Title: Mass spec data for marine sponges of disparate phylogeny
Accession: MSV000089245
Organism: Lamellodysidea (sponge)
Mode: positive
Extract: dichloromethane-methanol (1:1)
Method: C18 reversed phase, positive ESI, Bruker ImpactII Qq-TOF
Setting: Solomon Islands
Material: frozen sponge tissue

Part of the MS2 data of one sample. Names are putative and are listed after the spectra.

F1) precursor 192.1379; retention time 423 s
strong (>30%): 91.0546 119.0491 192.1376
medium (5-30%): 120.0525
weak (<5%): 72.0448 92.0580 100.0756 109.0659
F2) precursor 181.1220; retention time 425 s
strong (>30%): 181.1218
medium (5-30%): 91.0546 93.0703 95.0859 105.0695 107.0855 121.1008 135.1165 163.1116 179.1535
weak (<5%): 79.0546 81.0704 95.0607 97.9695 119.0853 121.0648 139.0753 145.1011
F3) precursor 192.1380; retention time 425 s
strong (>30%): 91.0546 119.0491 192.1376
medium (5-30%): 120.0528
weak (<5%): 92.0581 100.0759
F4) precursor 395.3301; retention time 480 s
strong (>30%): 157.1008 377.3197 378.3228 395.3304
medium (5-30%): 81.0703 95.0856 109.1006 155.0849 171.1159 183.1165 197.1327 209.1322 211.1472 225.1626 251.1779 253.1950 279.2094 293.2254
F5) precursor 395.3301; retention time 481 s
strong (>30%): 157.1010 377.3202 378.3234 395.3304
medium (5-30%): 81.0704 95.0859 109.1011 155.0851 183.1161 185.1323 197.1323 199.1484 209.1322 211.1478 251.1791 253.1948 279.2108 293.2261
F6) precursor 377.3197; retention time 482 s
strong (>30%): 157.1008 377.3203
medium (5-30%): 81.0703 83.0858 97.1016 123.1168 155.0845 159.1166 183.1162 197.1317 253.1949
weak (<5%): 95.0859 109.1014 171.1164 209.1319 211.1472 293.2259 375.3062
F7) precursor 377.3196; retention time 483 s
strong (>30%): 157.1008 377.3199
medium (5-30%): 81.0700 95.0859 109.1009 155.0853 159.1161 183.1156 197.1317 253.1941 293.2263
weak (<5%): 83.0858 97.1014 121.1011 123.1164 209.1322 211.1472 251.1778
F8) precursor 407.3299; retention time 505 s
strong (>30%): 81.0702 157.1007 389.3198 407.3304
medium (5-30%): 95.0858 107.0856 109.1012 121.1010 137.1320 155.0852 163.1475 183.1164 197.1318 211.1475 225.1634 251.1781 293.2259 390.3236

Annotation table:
F1 (192.1379): The ion is C12H18NO+. Class: Benzene and substituted derivatives. Estimated probability 1.00.
Peaks: 192.1376 precursor; 119.0491 C8H7O+ (loss of C4H11N); 91.0546 C7H7+
F2 (181.1220): Likely formula C11H16O2 ([M+H]+, ion C11H17O2+).
Candidates for C11H16O2 [M+H]+, with the chance of each: 0.48 Dihydroactinidiolide, CC1(C)CCCC2(C)OC(=O)C=C12; 0.52 other
Peaks: 181.1218 precursor; 163.1116 C11H15O+ (loss of H2O); 145.1011 C11H13+ (loss of 2 H2O); 139.0753 C8H11O2+ (loss of C3H6); 135.1165 C10H15+ (loss of CH2O2); 121.1008 C9H13+ (loss of C2H4O2); 121.0648 C8H9O+ (loss of C3H8O); 119.0853 C9H11+ (loss of C2H6O2); 107.0855 C8H11+ (loss of C3H6O2); 105.0695 C8H9+ (loss of C3H8O2); 95.0859 C7H11+ (loss of C4H6O2); 93.0703 C7H9+ (loss of C4H8O2); 91.0546 C7H7+ (loss of C4H10O2); 81.0704 C6H9+; 79.0546 C6H7+
F3 (192.1380): The ion is C12H18NO+. Class: Benzene and substituted derivatives.
Peaks: 192.1376 precursor; 119.0491 C8H7O+ (loss of C4H11N); 100.0759 C5H10NO+ (loss of C7H8); 91.0546 C7H7+
F4 (395.3301): The ion is C28H43O+. Class: Steroids and steroid derivatives.
Peaks: 395.3304 precursor; 377.3197 C28H41+ (loss of H2O); 293.2254 C22H29+; 279.2094 C21H27+; 253.1950 C19H25+; 211.1472 C16H19+; 209.1322 C16H17+; 197.1327 C15H17+; 183.1165 C14H15+; 171.1159 C13H15+; 157.1008 C12H13+; 155.0849 C12H11+; 109.1006 C8H13+; 95.0856 C7H11+; 81.0703 C6H9+
F5 (395.3301): The ion is C28H43O+. Estimated probability 0.99.
Peaks: 395.3304 precursor; 377.3202 C28H41+ (loss of H2O); 293.2261 C22H29+; 279.2108 C21H27+; 253.1948 C19H25+; 251.1791 C19H23+; 211.1478 C16H19+; 209.1322 C16H17+; 199.1484 C15H19+; 197.1323 C15H17+; 185.1323 C14H17+; 183.1161 C14H15+; 157.1010 C12H13+; 155.0851 C12H11+; 109.1011 C8H13+; 95.0859 C7H11+; 81.0704 C6H9+
F6 (377.3197): The ion is C28H41+. Class: Steroids and steroid derivatives. Estimated probability 0.93.
Peaks: 377.3203 precursor; 293.2259 C22H29+ (loss of C6H12); 253.1949 C19H25+; 211.1472 C16H19+; 209.1319 C16H17+; 197.1317 C15H17+; 183.1162 C14H15+; 171.1164 C13H15+; 159.1166 C12H15+; 157.1008 C12H13+; 155.0845 C12H11+; 123.1168 C9H15+; 109.1014 C8H13+; 97.1016 C7H13+; 95.0859 C7H11+; 83.0858 C6H11+; 81.0703 C6H9+
F7 (377.3196): The ion is C28H41+. Class: Steroids and steroid derivatives. Estimated probability 0.93.
Peaks: 377.3199 precursor; 293.2263 C22H29+ (loss of C6H12); 253.1941 C19H25+; 211.1472 C16H19+; 209.1322 C16H17+; 197.1317 C15H17+; 159.1161 C12H15+; 157.1008 C12H13+; 155.0853 C12H11+; 123.1164 C9H15+; 121.1011 C9H13+; 109.1009 C8H13+; 97.1014 C7H13+; 95.0859 C7H11+; 83.0858 C6H11+; 81.0700 C6H9+
F8 (407.3299): Tentative composition C29H43O+.
Peaks: 407.3304 precursor; 389.3198 C29H41+ (loss of H2O); 293.2259 C22H29+; 225.1634 C17H21+; 211.1475 C16H19+; 197.1318 C15H17+; 183.1164 C14H15+; 163.1475 C12H19+; 157.1007 C12H13+; 155.0852 C12H11+; 137.1320 C10H17+; 121.1010 C9H13+; 109.1012 C8H13+; 107.0856 C8H11+; 95.0858 C7H11+; 81.0702 C6H9+
